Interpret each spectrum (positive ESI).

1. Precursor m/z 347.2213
• picco 329.211 int. 100 "C21H29O3+"
• picco 329.174 int. 27
• picco 311.199 int. 81 "C21H27O2+"
• picco 311.163 int. 13
• picco 293.189 int. 34 "C21H25O+"
• picco 287.201 int. 13 "C19H27O2+"
• picco 283.205 int. 16 "C20H27O+"
• picco 283.169 int. 12 "C19H23O2+"
• picco 269.190 int. 25 "C19H25O+"
• picco 265.196 int. 13 "C20H25+"
• picco 249.163 int. 11 "C19H21+"
• picco 223.148 int. 12
• picco 175.112 int. 12 "C12H15O+"
• picco 159.117 int. 16 "C12H15+"
• picco 147.117 int. 14 "C11H15+"
• picco 145.101 int. 16 "C11H13+"
• picco 135.117 int. 14 "C10H15+"
• picco 135.081 int. 14 "C9H11O+"
• picco 133.101 int. 12 "C10H13+"
• picco 131.085 int. 13 "C10H11+"
• picco 121.065 int. 22 "C8H9O+"
• picco 119.086 int. 16 "C9H11+"
• picco 107.086 int. 15 "C8H11+"
• picco 105.070 int. 12 "C8H9+"
• picco 95.086 int. 15 "C7H11+"
• picco 95.049 int. 12 "C6H7O+"
• picco 93.070 int. 15 "C7H9+"
• picco 81.070 int. 23 "C6H9+"
Assignment: Ion formula C21H31O4+; adduct and structure open. Confidence 1.00. Observed at 10.2 min.

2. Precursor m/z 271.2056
• picco 271.205 int. 100 "C19H27O+ precursor"
• picco 253.195 int. 66 "C19H25+"
• picco 253.158 int. 7
• picco 225.164 int. 5 "C17H21+"
• picco 219.117 int. 5
• picco 213.163 int. 7 "C16H21+"
• picco 211.148 int. 11 "C16H19+"
• picco 197.133 int. 8 "C15H17+"
• picco 189.128 int. 5 "C13H17O+"
• picco 183.117 int. 5 "C14H15+"
• picco 173.133 int. 6 "C13H17+"
• picco 171.117 int. 7 "C13H15+"
• picco 161.132 int. 4 "C12H17+"
• picco 159.117 int. 14 "C12H15+"
• picco 157.101 int. 18 "C12H13+"
• picco 147.117 int. 12 "C11H15+"
• picco 145.101 int. 9 "C11H13+"
• picco 143.086 int. 5 "C11H11+"
• picco 135.117 int. 6 "C10H15+"
• picco 133.101 int. 8 "C10H13+"
• picco 131.086 int. 5 "C10H11+"
• picco 109.101 int. 5 "C8H13+"
• picco 107.086 int. 6 "C8H11+"
• picco 105.070 int. 5 "C8H9+"
• picco 97.065 int. 5 "C6H9O+"
• picco 95.086 int. 5 "C7H11+"
• picco 93.070 int. 5 "C7H9+"
• picco 81.070 int. 19 "C6H9+"
Assignment: Ion formula C19H27O+; adduct and structure open. Class: Steroids and steroid derivatives. Confidence 1.00. Observed at 9.7 min.

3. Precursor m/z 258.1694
• picco 258.170 int. 79 "C13H24NO4+ precursor"
• picco 199.096 int. 48 "C10H15O4+"
• picco 115.075 int. 6 "C6H11O2+"
• picco 97.065 int. 17 "C6H9O+"
• picco 85.028 int. 100 "C4H5O2+"
• picco 60.081 int. 9 "C3H10N+"
Assignment: Fragments are those of a acylcarnitine. Mass fits CAR 6:1, C13H23NO4, as [M+H]+. Observed at 9.9 min.

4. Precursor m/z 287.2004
• picco 287.201 int. 100 "C19H27O2+ precursor"
• picco 269.190 int. 58 "C19H25O+"
• picco 269.154 int. 26
• picco 251.179 int. 24 "C19H23+"
• picco 241.195 int. 7 "C18H25+"
• picco 241.159 int. 8 "C17H21O+"
• picco 227.179 int. 12 "C17H23+"
• picco 227.144 int. 16 "C16H19O+"
• picco 213.163 int. 7 "C16H21+"
• picco 209.133 int. 9 "C16H17+"
• picco 199.148 int. 6 "C15H19+"
• picco 185.132 int. 8 "C14H17+"
• picco 171.117 int. 8 "C13H15+"
• picco 169.101 int. 6 "C13H13+"
• picco 159.117 int. 9 "C12H15+"
• picco 157.102 int. 8 "C12H13+"
• picco 155.085 int. 7 "C12H11+"
• picco 147.117 int. 9 "C11H15+"
• picco 145.101 int. 15 "C11H13+"
• picco 143.085 int. 7 "C11H11+"
• picco 137.060 int. 16 "C8H9O2+"
• picco 133.101 int. 8 "C10H13+"
• picco 131.086 int. 9 "C10H11+"
• picco 105.070 int. 7 "C8H9+"
• picco 95.085 int. 8 "C7H11+"
• picco 93.070 int. 8 "C7H9+"
• picco 85.028 int. 14 "C4H5O2+"
• picco 81.070 int. 16 "C6H9+"
Assignment: Ion formula C19H27O2+; adduct and structure open. Confidence 1.00. Observed at 9.4 min.

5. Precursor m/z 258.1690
• picco 258.169 int. 100 "C13H24NO4+ precursor"
• picco 240.183 int. 3
• picco 230.121 int. 4
• picco 212.110 int. 6
• picco 199.096 int. 50 "C10H15O4+"
• picco 144.102 int. 3
• picco 132.011 int. 9
• picco 115.075 int. 5 "C6H11O2+"
• picco 97.065 int. 16 "C6H9O+"
• picco 85.028 int. 91 "C4H5O2+"
• picco 60.081 int. 9 "C3H10N+"
Assignment: Fragments are those of a acylcarnitine. Mass fits CAR 6:1, C13H23NO4, as [M+H]+. Observed at 9.5 min.

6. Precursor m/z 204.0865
• picco 204.088 int. 15 "C8H14NO5+ precursor"
• picco 186.076 int. 9 "C8H12NO4+"
• picco 168.065 int. 21 "C8H10NO3+"
• picco 144.066 int. 28 "C6H10NO3+"
• picco 138.055 int. 100 "C7H8NO2+"
• picco 127.039 int. 5 "C6H7O3+"
• picco 126.055 int. 59 "C6H8NO2+"
• picco 98.060 int. 6 "C5H8NO+"
• picco 96.044 int. 4 "C5H6NO+"
• picco 84.044 int. 16 "C4H6NO+"
• picco 83.049 int. 4
• picco 60.045 int. 5 "C2H6NO+"
Assignment: C8H15NO6, seen as [M+H-H2O]+. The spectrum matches N-acetylglucosamine, CC(=O)NC1C(O)OC(CO)C(O)C1O (MSI level 2). The spectrum does not separate it from N-Acetyl-D-Mannosamine (CC(=O)NC(C=O)C(O)C(O)C(O)CO). Belongs to Organooxygen compounds. Observed at 9.6 min.

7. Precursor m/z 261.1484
• picco 261.148 int. 100 "C16H21O3+ precursor"
• picco 252.131 int. 7
• picco 243.138 int. 60 "C16H19O2+"
• picco 225.128 int. 18 "C16H17O+"
• picco 215.143 int. 19 "C15H19O+"
• picco 215.107 int. 8 "C14H15O2+"
• picco 201.130 int. 13
• picco 197.133 int. 13 "C15H17+"
• picco 189.091 int. 13 "C12H13O2+"
• picco 187.112 int. 13 "C13H15O+"
• picco 183.117 int. 11 "C14H15+"
• picco 161.096 int. 8 "C11H13O+"
• picco 159.080 int. 10 "C11H11O+"
• picco 147.080 int. 13 "C10H11O+"
• picco 145.101 int. 14 "C11H13+"
• picco 145.064 int. 6 "C10H9O+"
• picco 143.086 int. 7 "C11H11+"
• picco 135.081 int. 7 "C9H11O+"
• picco 133.065 int. 7 "C9H9O+"
• picco 129.070 int. 6 "C10H9+"
• picco 119.085 int. 7 "C9H11+"
• picco 117.070 int. 7 "C9H9+"
• picco 109.065 int. 12 "C7H9O+"
• picco 105.070 int. 7 "C8H9+"
• picco 91.054 int. 6 "C7H7+"
• picco 85.028 int. 7 "C4H5O2+"
• picco 71.049 int. 9 "C4H7O+"
• picco 57.034 int. 7 "C3H5O+"
Assignment: Ion formula C16H21O3+; adduct and structure open. Confidence 1.00. Observed at 9.4 min.

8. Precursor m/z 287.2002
• picco 287.200 int. 100 "C19H27O2+ precursor"
• picco 269.190 int. 56 "C19H25O+"
• picco 269.154 int. 19
• picco 251.179 int. 26 "C19H23+"
• picco 251.143 int. 14
• picco 241.195 int. 10 "C18H25+"
• picco 241.158 int. 11 "C17H21O+"
• picco 223.148 int. 18 "C17H19+"
• picco 213.164 int. 9 "C16H21+"
• picco 211.148 int. 24 "C16H19+"
• picco 209.132 int. 14 "C16H17+"
• picco 197.132 int. 6 "C15H17+"
• picco 195.117 int. 7
• picco 183.117 int. 7 "C14H15+"
• picco 171.117 int. 9 "C13H15+"
• picco 169.101 int. 6 "C13H13+"
• picco 159.117 int. 10 "C12H15+"
• picco 157.102 int. 7 "C12H13+"
• picco 147.117 int. 8 "C11H15+"
• picco 145.101 int. 12 "C11H13+"
• picco 143.086 int. 6 "C11H11+"
• picco 133.101 int. 7 "C10H13+"
• picco 131.086 int. 7 "C10H11+"
• picco 119.086 int. 64 "C9H11+"
• picco 107.085 int. 8 "C8H11+"
• picco 105.070 int. 7 "C8H9+"
• picco 95.085 int. 8 "C7H11+"
• picco 81.070 int. 10 "C6H9+"
Assignment: Ion formula C19H27O2+; adduct and structure open. Confidence 1.00. Observed at 9.8 min.
Chance of each structure for C19H26O2 [M+H]+: CC12CCC3C(CC=C4CCCCC43C)C1CC(=O)C2=O, p=0.06 | CC12CCC3C(CC=C4CCCC(=O)C43C)C1CCC2=O, p=0.04 | none of these, p=0.90

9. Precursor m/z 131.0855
• picco 131.085 int. 100 "C10H11+ precursor"
• picco 129.070 int. 5
• picco 125.961 int. 2
• picco 116.062 int. 6 "C9H8+•"
• picco 115.054 int. 2 "C9H7+"
• picco 107.950 int. 1
• picco 103.054 int. 9 "C8H7+"
• picco 97.007 int. 1
• picco 91.054 int. 20 "C7H7+"
• picco 89.940 int. 1
• picco 88.076 int. 1
• picco 85.084 int. 1
• picco 85.065 int. 1
• picco 85.048 int. 2
• picco 67.054 int. 1 "C5H7+"
Assignment: Ion formula C10H11+; adduct and structure open. Confidence 1.00. Observed at 9.5 min.

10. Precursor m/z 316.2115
• picco 300.235 int. 4
• picco 300.203 int. 10
• picco 300.170 int. 3
• picco 300.126 int. 4
• picco 259.153 int. 5
• picco 258.191 int. 3
• picco 241.143 int. 63 "C13H21O4+"
• picco 225.173 int. 3
• picco 214.130 int. 4
• picco 179.107 int. 7
• picco 175.112 int. 3
• picco 157.122 int. 13 "C9H17O2+"
• picco 139.112 int. 41 "C9H15O+"
• picco 137.060 int. 6 "C8H9O2+"
• picco 135.081 int. 4 "C9H11O+"
• picco 133.101 int. 5 "C10H13+"
• picco 126.022 int. 6
• picco 121.101 int. 9 "C9H13+"
• picco 111.117 int. 12 "C8H15+"
• picco 110.104 int. 4
• picco 109.101 int. 4
• picco 97.065 int. 3
• picco 95.085 int. 4
• picco 85.028 int. 100 "C4H5O2+"
• picco 81.070 int. 6 "C6H9+"
• picco 69.070 int. 11 "C5H9+"
• picco 60.081 int. 23 "C3H10N+"
• picco 55.054 int. 3
Assignment: CAR 9:1;O, C16H29NO5, [M+H]+; acylcarnitine by its class-specific fragments. Observed at 9.8 min.

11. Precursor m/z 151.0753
• picco 151.075 int. 100 "C9H11O2+ precursor"
• picco 133.101 int. 8
• picco 133.065 int. 5 "C9H9O+"
• picco 128.019 int. 2
• picco 123.117 int. 4
• picco 123.080 int. 31 "C8H11O+"
• picco 109.101 int. 8
• picco 109.065 int. 16 "C7H9O+"
• picco 107.086 int. 10 "C8H11+"
• picco 107.049 int. 3 "C7H7O+"
• picco 105.070 int. 21 "C8H9+"
• picco 105.033 int. 2 "C7H5O+"
• picco 95.086 int. 18 "C7H11+"
• picco 95.049 int. 7 "C6H7O+"
• picco 93.070 int. 11 "C7H9+"
• picco 91.054 int. 7 "C7H7+"
• picco 85.029 int. 2 "C4H5O2+"
• picco 83.049 int. 2 "C5H7O+"
• picco 81.070 int. 15 "C6H9+"
• picco 81.033 int. 4 "C5H5O+"
• picco 79.054 int. 5 "C6H7+"
• picco 71.049 int. 1 "C4H7O+"
• picco 69.070 int. 3 "C5H9+"
• picco 69.034 int. 9 "C4H5O+"
• picco 67.054 int. 8 "C5H7+"
• picco 60.089 int. 1
• picco 55.054 int. 3 "C4H7+"
• picco 55.018 int. 3 "C3H3O+"
Assignment: Ion formula C9H11O2+; adduct and structure open. Possibly formed in the source. Confidence 1.00. Observed at 10.1 min.

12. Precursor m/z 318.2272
• picco 318.227 int. 100 "C16H32NO5+ precursor"
• picco 259.153 int. 1
• picco 241.143 int. 34 "C13H21O4+"
• picco 171.065 int. 3 "C8H11O4+"
• picco 157.122 int. 2 "C9H17O2+"
• picco 144.102 int. 1 "C7H14NO2+"
• picco 139.112 int. 15 "C9H15O+"
• picco 111.117 int. 5 "C8H15+"
• picco 85.028 int. 32 "C4H5O2+"
• picco 69.070 int. 3 "C5H9+"
• picco 60.081 int. 7 "C3H10N+"
Assignment: Lipid: CAR 9:0;O (C16H31NO5, [M+H]+). The places of the oxygens and of any double bond are not determined. Observed at 9.5 min.

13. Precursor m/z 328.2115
• picco 328.211 int. 100 "C17H30NO5+ precursor"
• picco 310.197 int. 1
• picco 269.138 int. 4 "C14H21O5+"
• picco 251.128 int. 4 "C14H19O4+"
• picco 185.117 int. 2 "C10H17O3+"
• picco 167.107 int. 12 "C10H15O2+"
• picco 157.050 int. 2 "C7H9O4+"
• picco 149.096 int. 11 "C10H13O+"
• picco 144.102 int. 2 "C7H14NO2+"
• picco 139.112 int. 3 "C9H15O+"
• picco 131.086 int. 1 "C10H11+"
• picco 123.117 int. 1
• picco 121.101 int. 8 "C9H13+"
• picco 111.080 int. 1 "C7H11O+"
• picco 107.086 int. 13 "C8H11+"
• picco 105.070 int. 2 "C8H9+"
• picco 93.070 int. 2 "C7H9+"
• picco 85.028 int. 25 "C4H5O2+"
• picco 81.070 int. 1 "C6H9+"
• picco 79.054 int. 2 "C6H7+"
• picco 60.081 int. 8 "C3H10N+"
• picco 57.034 int. 6 "C3H5O+"
Assignment: Lipid: CAR 10:2;O (C17H29NO5, [M+H]+). Observed at 10.1 min.

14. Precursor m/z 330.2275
• picco 330.227 int. 100 "C17H32NO5+ precursor"
• picco 253.143 int. 18 "C14H21O4+"
• picco 171.065 int. 1
• picco 169.122 int. 3 "C10H17O2+"
• picco 157.050 int. 2 "C7H9O4+"
• picco 151.112 int. 13 "C10H15O+"
• picco 144.102 int. 2 "C7H14NO2+"
• picco 133.101 int. 5 "C10H13+"
• picco 123.117 int. 7 "C9H15+"
• picco 109.101 int. 11 "C8H13+"
• picco 107.085 int. 2 "C8H11+"
• picco 95.085 int. 6 "C7H11+"
• picco 93.070 int. 1
• picco 85.028 int. 37 "C4H5O2+"
• picco 81.070 int. 2 "C6H9+"
• picco 60.081 int. 8 "C3H10N+"
Assignment: CAR 10:1;O, C17H31NO5, [M+H]+; acylcarnitine by its class-specific fragments. Observed at 10.0 min.

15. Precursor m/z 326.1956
• picco 269.138 int. 8 "C14H21O5+"
• picco 251.128 int. 24 "C14H19O4+"
• picco 167.107 int. 14 "C10H15O2+"
• picco 157.050 int. 3
• picco 149.096 int. 18 "C10H13O+"
• picco 144.102 int. 5 "C7H14NO2+"
• picco 139.112 int. 4 "C9H15O+"
• picco 131.085 int. 3
• picco 121.101 int. 23 "C9H13+"
• picco 109.065 int. 3
• picco 107.085 int. 12 "C8H11+"
• picco 93.070 int. 9 "C7H9+"
• picco 85.028 int. 100 "C4H5O2+"
• picco 81.070 int. 4
• picco 79.054 int. 4
• picco 60.081 int. 14 "C3H10N+"
Assignment: Fragments are those of a acylcarnitine. Mass fits CAR 10:3;O, C17H27NO5, as [M+H]+. Observed at 9.9 min.

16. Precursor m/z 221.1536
• picco 221.154 int. 100 "C14H21O2+ precursor"
• picco 203.143 int. 31 "C14H19O+"
• picco 203.107 int. 19
• picco 193.122 int. 9 "C12H17O2+"
• picco 185.132 int. 13 "C14H17+"
• picco 175.148 int. 19 "C13H19+"
• picco 175.112 int. 17 "C12H15O+"
• picco 165.091 int. 10 "C10H13O2+"
• picco 161.133 int. 67 "C12H17+"
• picco 161.096 int. 19 "C11H13O+"
• picco 159.117 int. 10 "C12H15+"
• picco 157.101 int. 13 "C12H13+"
• picco 151.075 int. 9 "C9H11O2+"
• picco 147.117 int. 29 "C11H15+"
• picco 147.080 int. 13 "C10H11O+"
• picco 143.086 int. 10 "C11H11+"
• picco 135.080 int. 38 "C9H11O+"
• picco 133.101 int. 25 "C10H13+"
• picco 121.101 int. 13 "C9H13+"
• picco 119.086 int. 35 "C9H11+"
• picco 109.029 int. 18 "C6H5O2+"
• picco 107.086 int. 15 "C8H11+"
• picco 105.070 int. 25 "C8H9+"
• picco 93.070 int. 16 "C7H9+"
• picco 91.054 int. 15 "C7H7+"
• picco 89.060 int. 9
• picco 81.070 int. 17 "C6H9+"
• picco 55.055 int. 8 "C4H7+"
Assignment: Ion formula C14H21O2+; adduct and structure open. Confidence 1.00. Observed at 10.2 min.

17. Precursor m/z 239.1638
• picco 239.163 int. 37 "C14H23O3+ precursor"
• picco 221.153 int. 100 "C14H21O2+"
• picco 203.143 int. 21 "C14H19O+"
• picco 193.159 int. 74 "C13H21O+"
• picco 193.086 int. 24
• picco 179.070 int. 18
• picco 175.148 int. 18 "C13H19+"
• picco 163.112 int. 11 "C11H15O+"
• picco 157.101 int. 11 "C12H13+"
• picco 153.091 int. 21 "C9H13O2+"
• picco 151.112 int. 37 "C10H15O+"
• picco 147.117 int. 14 "C11H15+"
• picco 141.091 int. 59 "C8H13O2+"
• picco 137.096 int. 14 "C9H13O+"
• picco 135.081 int. 19 "C9H11O+"
• picco 133.101 int. 26 "C10H13+"
• picco 125.096 int. 49 "C8H13O+"
• picco 123.080 int. 17 "C8H11O+"
• picco 119.086 int. 19 "C9H11+"
• picco 109.101 int. 12 "C8H13+"
• picco 107.086 int. 25 "C8H11+"
• picco 99.081 int. 13 "C6H11O+"
• picco 97.065 int. 14 "C6H9O+"
• picco 95.085 int. 16 "C7H11+"
• picco 95.049 int. 14 "C6H7O+"
• picco 93.070 int. 14 "C7H9+"
• picco 81.070 int. 17 "C6H9+"
• picco 71.049 int. 27 "C4H7O+"
Assignment: Ion formula C14H23O3+; adduct and structure open. Confidence 1.00. Observed at 9.8 min.

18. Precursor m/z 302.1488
• picco 302.150 int. 14 "C16H20N3O3+ precursor"
• picco 285.123 int. 100 "C16H17N2O3+"
• picco 257.128 int. 10 "C15H17N2O2+"
• picco 256.117 int. 7
• picco 243.123 int. 9
• picco 227.127 int. 4
• picco 191.107 int. 6
• picco 172.075 int. 5
• picco 171.076 int. 8
• picco 170.060 int. 23 "C11H8NO+"
• picco 159.092 int. 96 "C10H11N2+"
• picco 144.081 int. 19 "C10H10N+"
• picco 141.091 int. 14
• picco 132.081 int. 15 "C9H10N+"
• picco 131.064 int. 6
• picco 130.065 int. 13
• picco 125.023 int. 4
• picco 116.071 int. 23
• picco 114.055 int. 21
• picco 99.080 int. 20
• picco 85.065 int. 8
• picco 85.028 int. 6
• picco 81.070 int. 4
• picco 70.065 int. 14
• picco 60.081 int. 5
Assignment: Formula C16H19N3O3, ion [M+H]+. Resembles trp-pro (NC(Cc1c[nH]c2ccccc12)C(=O)N1CCCC1C(=O)O) but not peak for peak; possibly an isomer. Belongs to Organic acids and derivatives > Carboxylic acids and derivatives. Observed at 9.5 min.

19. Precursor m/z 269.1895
• picco 269.190 int. 100 "C19H25O+ precursor"
• picco 251.179 int. 42 "C19H23+"
• picco 225.163 int. 22 "C17H21+"
• picco 213.127 int. 7 "C15H17O+"
• picco 211.148 int. 13 "C16H19+"
• picco 209.133 int. 4 "C16H17+"
• picco 195.117 int. 6 "C15H15+"
• picco 187.112 int. 16 "C13H15O+"
• picco 175.112 int. 5 "C12H15O+"
• picco 173.132 int. 20 "C13H17+"
• picco 171.117 int. 4 "C13H15+"
• picco 169.101 int. 3 "C13H13+"
• picco 159.117 int. 69 "C12H15+"
• picco 157.101 int. 4 "C12H13+"
• picco 155.085 int. 7 "C12H11+"
• picco 145.101 int. 2
• picco 133.101 int. 3 "C10H13+"
• picco 131.086 int. 3 "C10H11+"
• picco 123.080 int. 4 "C8H11O+"
• picco 121.101 int. 3
• picco 119.085 int. 2
• picco 109.065 int. 2
• picco 107.085 int. 17 "C8H11+"
• picco 105.070 int. 4 "C8H9+"
• picco 97.065 int. 14 "C6H9O+"
• picco 95.085 int. 9 "C7H11+"
• picco 93.070 int. 3
• picco 81.070 int. 6 "C6H9+"
Assignment: Ion formula C19H25O+; adduct and structure open. Class: Steroids and steroid derivatives. Confidence 1.00. Observed at 9.6 min.

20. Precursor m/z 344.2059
• picco 344.206 int. 100 "C17H30NO6+ precursor"
• picco 326.221 int. 3
• picco 285.135 int. 9
• picco 267.159 int. 4 "C15H23O4+"
• picco 267.122 int. 3 "C14H19O5+"
• picco 239.127 int. 42 "C13H19O4+"
• picco 213.160 int. 4
• picco 185.165 int. 5
• picco 183.101 int. 3 "C10H15O3+"
• picco 165.091 int. 14 "C10H13O2+"
• picco 157.049 int. 3 "C7H9O4+"
• picco 155.106 int. 3 "C9H15O2+"
• picco 147.116 int. 3 "C11H15+"
• picco 147.080 int. 3 "C10H11O+"
• picco 144.102 int. 4 "C7H14NO2+"
• picco 137.096 int. 12 "C9H13O+"
• picco 126.022 int. 4
• picco 123.117 int. 4 "C9H15+"
• picco 121.101 int. 3 "C9H13+"
• picco 119.086 int. 5 "C9H11+"
• picco 109.101 int. 4 "C8H13+"
• picco 107.085 int. 3 "C8H11+"
• picco 95.086 int. 4 "C7H11+"
• picco 92.078 int. 3
• picco 86.096 int. 3 "C5H12N+"
• picco 85.028 int. 36 "C4H5O2+"
• picco 81.070 int. 4 "C6H9+"
• picco 60.081 int. 14 "C3H10N+"
Assignment: [M+H]+ of CAR 10:2;O2, C17H29NO6 (rule-based lipid annotation). Observed at 10.3 min.

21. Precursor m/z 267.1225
• picco 249.164 int. 31
• picco 249.110 int. 8
• picco 239.179 int. 7
• picco 235.097 int. 14 "C13H15O4+"
• picco 231.101 int. 6 "C14H15O3+"
• picco 225.128 int. 6
• picco 223.149 int. 12
• picco 221.115 int. 9
• picco 209.132 int. 8
• picco 207.120 int. 7
• picco 207.100 int. 11
• picco 203.107 int. 7 "C13H15O2+"
• picco 197.081 int. 100 "C10H13O4+"
• picco 185.097 int. 7 "C13H13O+"
• picco 171.117 int. 6 "C13H15+"
• picco 169.101 int. 6 "C13H13+"
• picco 161.096 int. 6 "C11H13O+"
• picco 157.101 int. 17 "C12H13+"
• picco 155.086 int. 7 "C12H11+"
• picco 147.081 int. 13 "C10H11O+"
• picco 145.102 int. 7 "C11H13+"
• picco 143.086 int. 8 "C11H11+"
• picco 133.101 int. 6 "C10H13+"
• picco 130.050 int. 9
• picco 105.070 int. 6 "C8H9+"
• picco 97.065 int. 8 "C6H9O+"
• picco 95.086 int. 6 "C7H11+"
• picco 81.070 int. 10 "C6H9+"
Assignment: Ion formula C14H19O5+; adduct and structure open. Confidence 0.97. Observed at 9.9 min.

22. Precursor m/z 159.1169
• picco 159.117 int. 100 "C12H15+ precursor"
• picco 157.101 int. 1
• picco 146.962 int. 1
• picco 144.094 int. 5 "C11H12+•"
• picco 144.057 int. 2
• picco 141.092 int. 1
• picco 135.970 int. 1
• picco 131.118 int. 9
• picco 131.086 int. 20 "C10H11+"
• picco 130.078 int. 2
• picco 129.070 int. 2 "C10H9+"
• picco 128.951 int. 1
• picco 119.086 int. 1 "C9H11+"
• picco 117.960 int. 1
• picco 117.070 int. 13 "C9H9+"
• picco 115.054 int. 1
• picco 113.095 int. 1
• picco 105.070 int. 5 "C8H9+"
• picco 95.085 int. 1 "C7H11+"
• picco 92.081 int. 1
• picco 91.054 int. 4 "C7H7+"
• picco 87.044 int. 1
• picco 85.028 int. 2
• picco 81.070 int. 1 "C6H9+"
• picco 79.054 int. 1
• picco 72.044 int. 1
• picco 67.054 int. 1 "C5H7+"
• picco 55.935 int. 1
Assignment: Ion formula C12H15+; adduct and structure open. Confidence 1.00. Observed at 9.6 min.

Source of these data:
Source: Homo sapiens
Run details: method: LC-MS/MS positive, data-dependent MS2 setting IE1; material: meconium
Dataset: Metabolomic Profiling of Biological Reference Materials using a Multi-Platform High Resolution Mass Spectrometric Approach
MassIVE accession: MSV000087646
